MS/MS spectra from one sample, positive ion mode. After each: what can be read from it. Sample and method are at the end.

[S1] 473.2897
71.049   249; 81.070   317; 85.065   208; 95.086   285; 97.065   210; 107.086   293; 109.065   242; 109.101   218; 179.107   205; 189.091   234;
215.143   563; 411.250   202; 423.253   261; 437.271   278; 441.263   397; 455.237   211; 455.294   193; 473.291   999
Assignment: The ion is C28H41O6+. (p = 0.99). Retention 307 s.
Peak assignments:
m/z 71.049 C4H7O+
m/z 81.070 C6H9+
m/z 85.065 C5H9O+
m/z 95.086 C7H11+
m/z 97.065 C6H9O+
m/z 107.086 C8H11+
m/z 109.065 C7H9O+
m/z 109.101 C8H13+
m/z 179.107 C11H15O2+
m/z 189.091 C12H13O2+
m/z 215.143 C15H19O+
m/z 423.253 C27H35O4+ (CH6O2 lost)
m/z 441.263 C27H37O5+ (CH4O lost)
m/z 473.291 C28H41O6+ precursor

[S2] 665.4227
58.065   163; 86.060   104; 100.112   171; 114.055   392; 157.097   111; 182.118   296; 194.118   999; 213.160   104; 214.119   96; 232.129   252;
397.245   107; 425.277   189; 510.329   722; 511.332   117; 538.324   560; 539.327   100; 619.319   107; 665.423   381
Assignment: Likely formula C33H56N6O8 ([M+H]+, ion C33H57N6O8+). Likely class: Peptidomimetics. (p = 0.97). Retention 309 s.
Peak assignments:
m/z 58.065 C3H8N+
m/z 86.060 C4H8NO+
m/z 100.112 C6H14N+
m/z 114.055 C5H8NO2+
m/z 157.097 C7H13N2O2+
m/z 182.118 C10H16NO2+
m/z 194.118 C11H16NO2+
m/z 213.160 C11H21N2O2+
m/z 214.119 C9H16N3O3+
m/z 232.129 C9H18N3O4+
m/z 397.245 C19H33N4O5+
m/z 425.277 C21H37N4O5+
m/z 510.329 C25H44N5O6+
m/z 538.324 C26H44N5O7+
m/z 665.423 C33H57N6O8+ precursor

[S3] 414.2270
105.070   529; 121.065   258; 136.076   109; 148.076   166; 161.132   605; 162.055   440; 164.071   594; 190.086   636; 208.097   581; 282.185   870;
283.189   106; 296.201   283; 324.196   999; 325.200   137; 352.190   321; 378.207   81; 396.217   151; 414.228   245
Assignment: The ion is C24H32NO5+. (p = 0.99). Retention 312 s.
Peak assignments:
m/z 105.070 C8H9+
m/z 121.065 C8H9O+
m/z 136.076 C8H10NO+
m/z 148.076 C9H10NO+
m/z 161.132 C12H17+
m/z 162.055 C9H8NO2+
m/z 164.071 C9H10NO2+
m/z 190.086 C11H12NO2+
m/z 208.097 C11H14NO3+
m/z 282.185 C19H24NO+
m/z 296.201 C20H26NO+
m/z 324.196 C21H26NO2+ (C3H6O3 lost)
m/z 352.190 C22H26NO3+ (C2H6O2 lost)
m/z 378.207 C24H28NO3+ (2 H2O lost)
m/z 396.217 C24H30NO4+ (H2O lost)
m/z 414.228 C24H32NO5+ precursor

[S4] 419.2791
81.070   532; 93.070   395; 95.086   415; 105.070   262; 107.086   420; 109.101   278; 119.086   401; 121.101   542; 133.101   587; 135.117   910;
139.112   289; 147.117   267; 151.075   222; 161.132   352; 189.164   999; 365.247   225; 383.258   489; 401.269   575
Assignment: Level 3: related to the [M+H-H2O]+ ion of terpestacin, CC1=CCC2(C)C(=O)C(O)=C(C(C)CO)C2CC=C(C)C(O)CCC(C)=CCC1, with +H2O2 (+34.0055 Da). That gives C25H39O5+. Treat the relationship as a lead only. Retention 312 s.
Peak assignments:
m/z 81.070 C6H9+
m/z 93.070 C7H9+
m/z 95.086 C7H11+
m/z 105.070 C8H9+
m/z 107.086 C8H11+
m/z 109.101 C8H13+
m/z 119.086 C9H11+
m/z 121.101 C9H13+
m/z 133.101 C10H13+
m/z 135.117 C10H15+
m/z 147.117 C11H15+
m/z 151.075 C9H11O2+
m/z 161.132 C12H17+
m/z 189.164 C14H21+
m/z 383.258 C25H35O3+ (2 H2O lost)
m/z 401.269 C25H37O4+ (H2O lost)

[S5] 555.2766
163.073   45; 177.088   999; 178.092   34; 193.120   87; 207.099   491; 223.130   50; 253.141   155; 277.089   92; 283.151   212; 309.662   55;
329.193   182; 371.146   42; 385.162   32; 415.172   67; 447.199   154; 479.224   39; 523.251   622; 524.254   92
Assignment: Unassigned. Retention 312 s.

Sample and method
Species: Alternaria
Acquired on: Q Exactive
Study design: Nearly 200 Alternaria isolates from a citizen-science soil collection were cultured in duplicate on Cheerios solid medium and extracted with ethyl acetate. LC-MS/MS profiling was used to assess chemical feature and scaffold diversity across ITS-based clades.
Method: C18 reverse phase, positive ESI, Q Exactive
Material: fungal culture extract
Time: 3 weeks
Extract: ethyl acetate
Dataset: Chemical and Genetic Fungal Diversity
Tags: LCMS, ALTERNARIA
